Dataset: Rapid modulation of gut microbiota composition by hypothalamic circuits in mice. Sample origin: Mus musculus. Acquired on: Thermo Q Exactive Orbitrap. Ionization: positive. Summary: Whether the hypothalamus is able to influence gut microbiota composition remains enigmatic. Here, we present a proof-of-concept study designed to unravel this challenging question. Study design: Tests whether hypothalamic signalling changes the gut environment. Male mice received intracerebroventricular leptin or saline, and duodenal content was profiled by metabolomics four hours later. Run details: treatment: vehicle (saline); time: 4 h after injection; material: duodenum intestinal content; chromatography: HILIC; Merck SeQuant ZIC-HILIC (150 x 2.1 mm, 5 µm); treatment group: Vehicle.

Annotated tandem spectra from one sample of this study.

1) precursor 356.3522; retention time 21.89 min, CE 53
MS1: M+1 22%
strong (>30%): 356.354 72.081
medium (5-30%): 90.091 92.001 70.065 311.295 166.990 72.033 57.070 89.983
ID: C22H46NO2+; most likely C22H45NO2 as [M+H]+. No structure assigned. Likely class: Fatty Acyls.
Candidates for C22H45NO2 [M+H]+, with the chance of each: 2-(dimethylamino)ethyl octadecanoate, CCCCCCCCCCCCCCCCCC(=O)OCCN(C)C: 0.28 | 1-(dimethylamino)ethyl octadecanoate, CCCCCCCCCCCCCCCCCC(=O)OC(C)N(C)C: 0.04 | something else: 0.68
Peak formulas, by exact mass: 57.070 = C4H9+ | 70.065 = C4H8N+ | 72.081 = C4H10N+ | 90.091 = C4H12NO+ | 311.295 = C20H39O2+ (loss of C2H7N) | 356.354 = C22H46NO2+ (precursor)

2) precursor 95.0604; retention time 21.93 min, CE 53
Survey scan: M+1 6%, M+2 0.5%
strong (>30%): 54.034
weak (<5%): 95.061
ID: Composition C5H7N2+; not identified further.
Peak formulas, by exact mass: 54.034 = C3H4N+ (loss of C2H3N) | 95.061 = C5H7N2+ (precursor)

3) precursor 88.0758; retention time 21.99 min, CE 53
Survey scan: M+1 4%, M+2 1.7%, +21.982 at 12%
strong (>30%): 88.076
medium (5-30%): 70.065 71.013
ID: C4H10NO+; most likely C4H9NO as [M+H]+. No structure assigned.
Candidates for C4H9NO [M+H]+, with the chance of each: 2-(1-Aziridinyl)ethanol, OCCN1CC1: 0.15 | pyrrolidin-3-ol, OC1CCNC1: 0.06 | Morpholine, C1COCCN1: 0.06 | 3-aminobutan-2-one, CC(=O)C(C)N: 0.04 | something else: 0.69
Peak formulas, by exact mass: 70.065 = C4H8N+ (loss of H2O) | 88.076 = C4H10NO+ (precursor)

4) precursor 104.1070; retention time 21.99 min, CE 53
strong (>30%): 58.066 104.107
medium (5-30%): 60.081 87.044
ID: Composition C5H14NO+; not identified further. Likely class: Organonitrogen compounds.
Peak formulas, by exact mass: 58.066 = C3H8N+ (loss of C2H6O) | 60.081 = C3H10N+ (loss of C2H4O) | 104.107 = C5H14NO+ (precursor)

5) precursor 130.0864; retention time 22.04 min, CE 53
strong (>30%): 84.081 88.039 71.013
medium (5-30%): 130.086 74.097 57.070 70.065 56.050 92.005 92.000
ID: C6H12NO2+; most likely C6H11NO2 as [M+H]+. No structure assigned. Likely class: Carboxylic acids and derivatives.
Candidates for C6H11NO2 [M+H]+, with the chance of each: Pipecolic acid, O=C(O)C1CCCCN1: 0.33 | 2-iminohexanoic acid, CCCCC(=N)C(=O)O: 0.04 | something else: 0.63
Peak formulas, by exact mass: 56.050 = C3H6N+ (loss of C3H6O2) | 57.070 = C4H9+ (loss of C2H3NO2) | 70.065 = C4H8N+ (loss of C2H4O2) | 71.013 = C3H3O2+ (loss of C3H9N) | 74.097 = C4H12N+ (loss of C2O2) | 84.081 = C5H10N+ (loss of CH2O2) | 88.039 = C3H6NO2+ (loss of C3H6) | 130.086 = C6H12NO2+ (precursor)

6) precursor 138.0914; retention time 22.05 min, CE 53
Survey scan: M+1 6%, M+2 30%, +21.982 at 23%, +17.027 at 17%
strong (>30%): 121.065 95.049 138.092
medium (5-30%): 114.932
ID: Composition C8H12NO+; not identified further.
Peak formulas, by exact mass: 95.049 = C6H7O+ (loss of C2H5N) | 121.065 = C8H9O+ (loss of NH3) | 138.092 = C8H12NO+ (precursor)

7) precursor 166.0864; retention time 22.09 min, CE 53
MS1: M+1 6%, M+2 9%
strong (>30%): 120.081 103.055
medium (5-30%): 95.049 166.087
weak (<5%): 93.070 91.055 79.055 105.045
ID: Putatively Phenylalanine (C9H11NO2, [M+H]+): NC(Cc1ccccc1)C(=O)O Stereochemistry is not determined. Class: Organic acids and derivatives > Carboxylic acids and derivatives.
Peak formulas, by exact mass: 79.055 = C6H7+ (loss of C3H5NO2) | 91.055 = C7H7+ benzyl/tropylium | 93.070 = C7H9+ (loss of C2H3NO2) | 95.049 = C6H7O+ (loss of C3H5NO) | 103.055 = C8H7+ (loss of CH5NO2) | 120.081 = C8H10N+ phenylalanine immonium | 166.087 = C9H12NO2+ (precursor)

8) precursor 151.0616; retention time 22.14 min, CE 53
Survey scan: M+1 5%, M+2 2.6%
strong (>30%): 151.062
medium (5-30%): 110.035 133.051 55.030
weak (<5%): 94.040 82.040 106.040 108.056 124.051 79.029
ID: Level 3: related to the [M+H]+ ion of Hypoxanthine, O=c1[nH]cnc2[nH]cnc12, with +CH2 (+14.0157 Da). Likely C6H6N4O, observed as [M+H]+. The scaffold is a hypothesis.
Peak formulas, by exact mass: 55.030 = C2H3N2+ (loss of C4H4N2O) | 79.029 = C4H3N2+ (loss of C2H4N2O) | 82.040 = C3H4N3+ (loss of C3H3NO) | 94.040 = C4H4N3+ (loss of C2H3NO) | 106.040 = C5H4N3+ (loss of CH3NO) | 108.056 = C5H6N3+ (loss of HNCO) | 110.035 = C4H4N3O+ (loss of C2H3N) | 124.051 = C5H6N3O+ (loss of HCN) | 133.051 = C6H5N4+ (loss of H2O) | 151.062 = C6H7N4O+ (precursor)

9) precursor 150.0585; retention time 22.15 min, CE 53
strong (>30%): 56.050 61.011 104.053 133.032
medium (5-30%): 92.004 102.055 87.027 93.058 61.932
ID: Level 2: Methionine | C5H11NO2S | [M+H]+ | CSCCC(N)C(=O)O. Belongs to Organic acids and derivatives / Carboxylic acids and derivatives.
Peak formulas, by exact mass: 56.050 = C3H6N+ (loss of C2H6O2S) | 61.011 = C2H5S+ (loss of C3H7NO2) | 87.027 = C4H7S+ (loss of CH5NO2) | 102.055 = C4H8NO2+ (loss of CH4S) | 104.053 = C4H10NS+ (loss of CH2O2) | 133.032 = C5H9O2S+ (loss of NH3)

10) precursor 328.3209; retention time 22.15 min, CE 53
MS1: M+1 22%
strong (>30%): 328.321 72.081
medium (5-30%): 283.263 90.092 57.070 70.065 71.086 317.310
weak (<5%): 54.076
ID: C20H42NO2+; most likely C20H41NO2 as [M+H]+. No structure assigned. Likely class: Fatty Acyls.
Candidates for C20H41NO2 [M+H]+, with the chance of each: 2-(dimethylamino)ethyl hexadecanoate, CCCCCCCCCCCCCCCC(=O)OCCN(C)C: 0.16 | 1-(dimethylamino)ethyl hexadecanoate, CCCCCCCCCCCCCCCC(=O)OC(C)N(C)C: 0.09 | something else: 0.75
Peak formulas, by exact mass: 57.070 = C4H9+ | 70.065 = C4H8N+ | 71.086 = C5H11+ | 72.081 = C4H10N+ | 90.092 = C4H12NO+ | 283.263 = C18H35O2+ (loss of C2H7N) | 328.321 = C20H42NO2+ (precursor)

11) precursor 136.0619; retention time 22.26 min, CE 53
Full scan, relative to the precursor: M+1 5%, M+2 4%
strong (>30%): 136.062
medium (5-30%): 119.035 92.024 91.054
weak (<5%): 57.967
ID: Composition C5H6N5+; not identified further. Likely class: Imidazopyrimidines.
Peak formulas, by exact mass: 92.024 = C4H2N3+ (loss of CH4N2) | 119.035 = C5H3N4+ (loss of NH3) | 136.062 = C5H6N5+ (precursor)

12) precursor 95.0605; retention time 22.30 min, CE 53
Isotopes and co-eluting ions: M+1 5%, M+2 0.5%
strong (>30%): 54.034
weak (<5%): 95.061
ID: Composition C5H7N2+; not identified further.
Peak formulas, by exact mass: 54.034 = C3H4N+ (loss of C2H3N) | 95.061 = C5H7N2+ (precursor)

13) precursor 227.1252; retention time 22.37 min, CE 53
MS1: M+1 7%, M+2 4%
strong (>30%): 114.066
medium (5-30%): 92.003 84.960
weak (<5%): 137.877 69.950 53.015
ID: Composition C8H15N6O2+; not identified further.
Peak formulas, by exact mass: 114.066 = C4H8N3O+

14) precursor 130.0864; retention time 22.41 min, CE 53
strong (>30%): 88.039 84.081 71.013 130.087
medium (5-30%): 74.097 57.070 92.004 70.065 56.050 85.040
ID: C6H12NO2+; most likely C6H11NO2 as [M+H]+. No structure assigned. Likely class: Carboxylic acids and derivatives.
Candidates for C6H11NO2 [M+H]+, with the chance of each: Pipecolic acid, O=C(O)C1CCCCN1: 0.33 | 2-iminohexanoic acid, CCCCC(=N)C(=O)O: 0.04 | something else: 0.63
Peak formulas, by exact mass: 56.050 = C3H6N+ (loss of C3H6O2) | 57.070 = C4H9+ (loss of C2H3NO2) | 70.065 = C4H8N+ (loss of C2H4O2) | 71.013 = C3H3O2+ (loss of C3H9N) | 74.097 = C4H12N+ (loss of C2O2) | 84.081 = C5H10N+ (loss of CH2O2) | 88.039 = C3H6NO2+ (loss of C3H6) | 130.087 = C6H12NO2+ (precursor)

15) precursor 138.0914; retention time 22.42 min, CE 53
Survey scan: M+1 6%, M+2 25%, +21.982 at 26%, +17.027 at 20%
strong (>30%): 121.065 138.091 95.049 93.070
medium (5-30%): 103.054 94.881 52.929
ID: Composition C8H12NO+; not identified further. Likely class: Benzene and substituted derivatives.
Peak formulas, by exact mass: 93.070 = C7H9+ (loss of CH3NO) | 95.049 = C6H7O+ (loss of C2H5N) | 103.054 = C8H7+ (loss of H2O + NH3) | 121.065 = C8H9O+ (loss of NH3) | 138.091 = C8H12NO+ (precursor)

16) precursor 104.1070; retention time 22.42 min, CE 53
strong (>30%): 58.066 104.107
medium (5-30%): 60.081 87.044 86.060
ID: Composition C5H14NO+; not identified further. Likely class: Organonitrogen compounds.
Peak formulas, by exact mass: 58.066 = C3H8N+ (loss of C2H6O) | 60.081 = C3H10N+ (loss of C2H4O) | 104.107 = C5H14NO+ (precursor)

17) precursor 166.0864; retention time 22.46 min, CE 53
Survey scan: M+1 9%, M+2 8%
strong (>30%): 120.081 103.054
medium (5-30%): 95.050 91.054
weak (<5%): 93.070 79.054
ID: [M+H]+, C9H11NO2, NC(Cc1ccccc1)C(=O)O, Phenylalanine [level 2]. (Organic acids and derivatives / Carboxylic acids and derivatives).
Peak formulas, by exact mass: 79.054 = C6H7+ (loss of C3H5NO2) | 91.054 = C7H7+ benzyl/tropylium | 93.070 = C7H9+ (loss of C2H3NO2) | 95.050 = C6H7O+ (loss of C3H5NO) | 103.054 = C8H7+ (loss of CH5NO2) | 120.081 = C8H10N+ phenylalanine immonium

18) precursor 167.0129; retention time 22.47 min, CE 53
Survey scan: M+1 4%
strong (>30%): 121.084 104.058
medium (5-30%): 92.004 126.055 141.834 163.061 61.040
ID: Not annotated.

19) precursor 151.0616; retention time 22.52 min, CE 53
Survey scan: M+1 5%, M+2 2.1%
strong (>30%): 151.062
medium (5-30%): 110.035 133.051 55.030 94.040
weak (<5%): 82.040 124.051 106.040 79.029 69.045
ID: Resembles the [M+H]+ spectrum of Hypoxanthine (O=c1[nH]cnc2[nH]cnc12, m/z 137.0458); the precursor differs by +CH2. Likely C6H6N4O, observed as [M+H]+. The link is tentative.
Peak formulas, by exact mass: 55.030 = C2H3N2+ (loss of C4H4N2O) | 69.045 = C3H5N2+ (loss of C3H2N2O) | 79.029 = C4H3N2+ (loss of C2H4N2O) | 82.040 = C3H4N3+ (loss of C3H3NO) | 94.040 = C4H4N3+ (loss of C2H3NO) | 106.040 = C5H4N3+ (loss of CH3NO) | 110.035 = C4H4N3O+ (loss of C2H3N) | 124.051 = C5H6N3O+ (loss of HCN) | 133.051 = C6H5N4+ (loss of H2O) | 151.062 = C6H7N4O+ (precursor)

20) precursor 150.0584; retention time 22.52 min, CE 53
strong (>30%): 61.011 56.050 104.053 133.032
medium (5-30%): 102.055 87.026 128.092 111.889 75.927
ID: Putatively Methionine (C5H11NO2S, [M+H]+): CSCCC(N)C(=O)O. (Organic acids and derivatives > Carboxylic acids and derivatives).
Peak formulas, by exact mass: 56.050 = C3H6N+ (loss of C2H6O2S) | 61.011 = C2H5S+ (loss of C3H7NO2) | 87.026 = C4H7S+ (loss of CH5NO2) | 102.055 = C4H8NO2+ (loss of CH4S) | 104.053 = C4H10NS+ (loss of CH2O2) | 133.032 = C5H9O2S+ (loss of NH3)

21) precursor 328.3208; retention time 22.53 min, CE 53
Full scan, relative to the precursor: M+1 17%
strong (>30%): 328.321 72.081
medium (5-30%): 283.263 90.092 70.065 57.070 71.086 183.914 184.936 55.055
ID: C20H42NO2+; most likely C20H41NO2 as [M+H]+. No structure assigned. Likely class: Fatty Acyls.
Candidates for C20H41NO2 [M+H]+, with the chance of each: 2-(dimethylamino)ethyl hexadecanoate, CCCCCCCCCCCCCCCC(=O)OCCN(C)C: 0.16 | 1-(dimethylamino)ethyl hexadecanoate, CCCCCCCCCCCCCCCC(=O)OC(C)N(C)C: 0.09 | something else: 0.75
Peak formulas, by exact mass: 55.055 = C4H7+ | 57.070 = C4H9+ | 70.065 = C4H8N+ | 71.086 = C5H11+ | 72.081 = C4H10N+ | 90.092 = C4H12NO+ | 283.263 = C18H35O2+ (loss of C2H7N) | 328.321 = C20H42NO2+ (precursor)

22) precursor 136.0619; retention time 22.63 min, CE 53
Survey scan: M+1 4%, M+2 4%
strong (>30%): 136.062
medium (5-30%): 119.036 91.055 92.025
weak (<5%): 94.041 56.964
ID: Composition C5H6N5+; not identified further. Likely class: Imidazopyrimidines.
Peak formulas, by exact mass: 92.025 = C4H2N3+ (loss of CH4N2) | 94.041 = C4H4N3+ (loss of CH2N2) | 119.036 = C5H3N4+ (loss of NH3) | 136.062 = C5H6N5+ (precursor)

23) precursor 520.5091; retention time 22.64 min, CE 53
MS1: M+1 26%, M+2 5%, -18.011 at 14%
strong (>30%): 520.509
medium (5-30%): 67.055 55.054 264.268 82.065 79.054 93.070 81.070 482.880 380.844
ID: Cer 18:1;O2/16:0, C34H67NO3, [M+H-H2O]+; ceramide by its class-specific fragments.
Peak formulas, by exact mass: 55.054 = C4H7+ | 67.055 = C5H7+ | 79.054 = C6H7+ | 81.070 = C6H9+ | 82.065 = C5H8N+ | 93.070 = C7H9+ | 264.268 = C18H34N+ | 520.509 = C34H66NO2+ (precursor)

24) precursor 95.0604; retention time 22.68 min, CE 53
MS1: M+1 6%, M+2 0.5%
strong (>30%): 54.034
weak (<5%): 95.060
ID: Composition C5H7N2+; not identified further.
Peak formulas, by exact mass: 54.034 = C3H4N+ (loss of C2H3N) | 95.060 = C5H7N2+ (precursor)

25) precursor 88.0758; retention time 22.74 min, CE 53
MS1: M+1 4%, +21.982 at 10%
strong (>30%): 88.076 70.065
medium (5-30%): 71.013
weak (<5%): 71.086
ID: C4H10NO+; most likely C4H9NO as [M+H]+. No structure assigned.
Candidates for C4H9NO [M+H]+, with the chance of each: 2-(1-Aziridinyl)ethanol, OCCN1CC1: 0.32 | pyrrolidin-3-ol, OC1CCNC1: 0.06 | 3-aminobutan-2-one, CC(=O)C(C)N: 0.05 | something else: 0.57
Peak formulas, by exact mass: 70.065 = C4H8N+ (loss of H2O) | 88.076 = C4H10NO+ (precursor)

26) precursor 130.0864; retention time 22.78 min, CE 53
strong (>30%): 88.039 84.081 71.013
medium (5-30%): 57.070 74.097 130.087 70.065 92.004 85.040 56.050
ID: C6H12NO2+; most likely C6H11NO2 as [M+H]+. No structure assigned. Likely class: Carboxylic acids and derivatives.
Candidates for C6H11NO2 [M+H]+, with the chance of each: Pipecolic acid, O=C(O)C1CCCCN1: 0.33 | 2-iminohexanoic acid, CCCCC(=N)C(=O)O: 0.04 | something else: 0.63
Peak formulas, by exact mass: 56.050 = C3H6N+ (loss of C3H6O2) | 57.070 = C4H9+ (loss of C2H3NO2) | 70.065 = C4H8N+ (loss of C2H4O2) | 71.013 = C3H3O2+ (loss of C3H9N) | 74.097 = C4H12N+ (loss of C2O2) | 84.081 = C5H10N+ (loss of CH2O2) | 88.039 = C3H6NO2+ (loss of C3H6) | 130.087 = C6H12NO2+ (precursor)

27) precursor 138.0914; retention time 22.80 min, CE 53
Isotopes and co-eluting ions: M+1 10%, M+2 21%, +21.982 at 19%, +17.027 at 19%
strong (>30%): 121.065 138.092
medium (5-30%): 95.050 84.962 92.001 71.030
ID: Composition C8H12NO+; not identified further.
Peak formulas, by exact mass: 95.050 = C6H7O+ (loss of C2H5N) | 121.065 = C8H9O+ (loss of NH3) | 138.092 = C8H12NO+ (precursor)

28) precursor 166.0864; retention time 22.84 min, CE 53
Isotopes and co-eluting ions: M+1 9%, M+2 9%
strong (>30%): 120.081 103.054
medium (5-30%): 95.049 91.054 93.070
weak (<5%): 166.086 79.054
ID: Neutral formula C9H11NO2 ([M+H]+); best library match Phenylalanine, SMILES O=C(O)C(N)Cc1ccccc1. (Carboxylic acids and derivatives).
Peak formulas, by exact mass: 79.054 = C6H7+ (loss of C3H5NO2) | 91.054 = C7H7+ benzyl/tropylium | 93.070 = C7H9+ (loss of C2H3NO2) | 95.049 = C6H7O+ (loss of C3H5NO) | 103.054 = C8H7+ (loss of CH5NO2) | 120.081 = C8H10N+ phenylalanine immonium | 166.086 = C9H12NO2+ (precursor)

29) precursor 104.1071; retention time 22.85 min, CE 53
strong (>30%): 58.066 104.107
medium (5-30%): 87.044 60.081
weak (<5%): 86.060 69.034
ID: Composition C5H14NO+; not identified further. Likely class: Organonitrogen compounds.
Peak formulas, by exact mass: 58.066 = C3H8N+ (loss of C2H6O) | 60.081 = C3H10N+ (loss of C2H4O) | 104.107 = C5H14NO+ (precursor)

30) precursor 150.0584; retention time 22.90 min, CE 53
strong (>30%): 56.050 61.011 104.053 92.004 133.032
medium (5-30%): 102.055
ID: Level 2: Methionine | C5H11NO2S | [M+H]+ | CSCCC(N)C(=O)O. Compound class: Organic acids and derivatives > Carboxylic acids and derivatives.
Peak formulas, by exact mass: 56.050 = C3H6N+ (loss of C2H6O2S) | 61.011 = C2H5S+ (loss of C3H7NO2) | 102.055 = C4H8NO2+ (loss of CH4S) | 104.053 = C4H10NS+ (loss of CH2O2) | 133.032 = C5H9O2S+ (loss of NH3)

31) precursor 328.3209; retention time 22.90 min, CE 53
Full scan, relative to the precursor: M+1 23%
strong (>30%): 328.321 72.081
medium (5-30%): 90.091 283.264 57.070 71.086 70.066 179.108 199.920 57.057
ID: C20H42NO2+; most likely C20H41NO2 as [M+H]+. No structure assigned. Likely class: Fatty Acyls.
Candidates for C20H41NO2 [M+H]+, with the chance of each: 2-(dimethylamino)ethyl hexadecanoate, CCCCCCCCCCCCCCCC(=O)OCCN(C)C: 0.16 | 1-(dimethylamino)ethyl hexadecanoate, CCCCCCCCCCCCCCCC(=O)OC(C)N(C)C: 0.09 | something else: 0.75
Peak formulas, by exact mass: 57.070 = C4H9+ | 70.066 = C4H8N+ | 71.086 = C5H11+ | 72.081 = C4H10N+ | 90.091 = C4H12NO+ | 283.264 = C18H35O2+ (loss of C2H7N) | 328.321 = C20H42NO2+ (precursor)

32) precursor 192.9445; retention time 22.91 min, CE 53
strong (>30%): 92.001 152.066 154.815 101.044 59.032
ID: Unassigned.

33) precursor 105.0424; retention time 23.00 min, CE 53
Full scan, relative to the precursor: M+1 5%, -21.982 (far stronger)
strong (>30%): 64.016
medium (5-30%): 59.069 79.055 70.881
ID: Composition C4H6N2Na+; not identified further. This ion alone may not settle the call.
Peak formulas, by exact mass: 64.016 = C2H3NNa+ (loss of C2H3N)

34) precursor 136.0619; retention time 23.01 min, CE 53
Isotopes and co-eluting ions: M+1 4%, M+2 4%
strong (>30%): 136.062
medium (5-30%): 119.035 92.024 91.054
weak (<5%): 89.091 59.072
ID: Composition C5H6N5+; not identified further. Likely class: Imidazopyrimidines.
Peak formulas, by exact mass: 92.024 = C4H2N3+ (loss of CH4N2) | 119.035 = C5H3N4+ (loss of NH3) | 136.062 = C5H6N5+ (precursor)

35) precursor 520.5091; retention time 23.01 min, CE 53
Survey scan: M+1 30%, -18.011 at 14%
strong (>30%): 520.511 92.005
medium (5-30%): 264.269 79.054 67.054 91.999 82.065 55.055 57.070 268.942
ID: Fragments are those of a ceramide. Mass fits Cer 18:1;O2/16:0, C34H67NO3, as [M+H-H2O]+. Double-bond positions are not determined.
Peak formulas, by exact mass: 55.055 = C4H7+ | 57.070 = C4H9+ | 67.054 = C5H7+ | 79.054 = C6H7+ | 82.065 = C5H8N+ | 264.269 = C18H34N+ | 520.511 = C34H66NO2+ (precursor)

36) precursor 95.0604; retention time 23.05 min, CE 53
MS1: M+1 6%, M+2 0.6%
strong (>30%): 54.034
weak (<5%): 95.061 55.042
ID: Composition C5H7N2+; not identified further.
Peak formulas, by exact mass: 54.034 = C3H4N+ (loss of C2H3N) | 95.061 = C5H7N2+ (precursor)

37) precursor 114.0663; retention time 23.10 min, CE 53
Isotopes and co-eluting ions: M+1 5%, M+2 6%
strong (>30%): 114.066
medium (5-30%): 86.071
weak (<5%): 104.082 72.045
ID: Composition C4H8N3O+; not identified further. Possibly formed in the source.
Peak formulas, by exact mass: 72.045 = C3H6NO+ (loss of CH2N2) | 86.071 = C3H8N3+ (loss of CO) | 114.066 = C4H8N3O+ (precursor)

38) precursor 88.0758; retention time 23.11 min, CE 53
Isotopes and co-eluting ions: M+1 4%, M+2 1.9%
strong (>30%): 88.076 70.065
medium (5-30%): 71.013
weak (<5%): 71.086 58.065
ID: C4H10NO+; most likely C4H9NO as [M+H]+. No structure assigned.
Candidates for C4H9NO [M+H]+, with the chance of each: 2-(1-Aziridinyl)ethanol, OCCN1CC1: 0.15 | pyrrolidin-3-ol, OC1CCNC1: 0.06 | Morpholine, C1COCCN1: 0.06 | 3-aminobutan-2-one, CC(=O)C(C)N: 0.04 | something else: 0.69
Peak formulas, by exact mass: 58.065 = C3H8N+ (loss of CH2O) | 70.065 = C4H8N+ (loss of H2O) | 88.076 = C4H10NO+ (precursor)
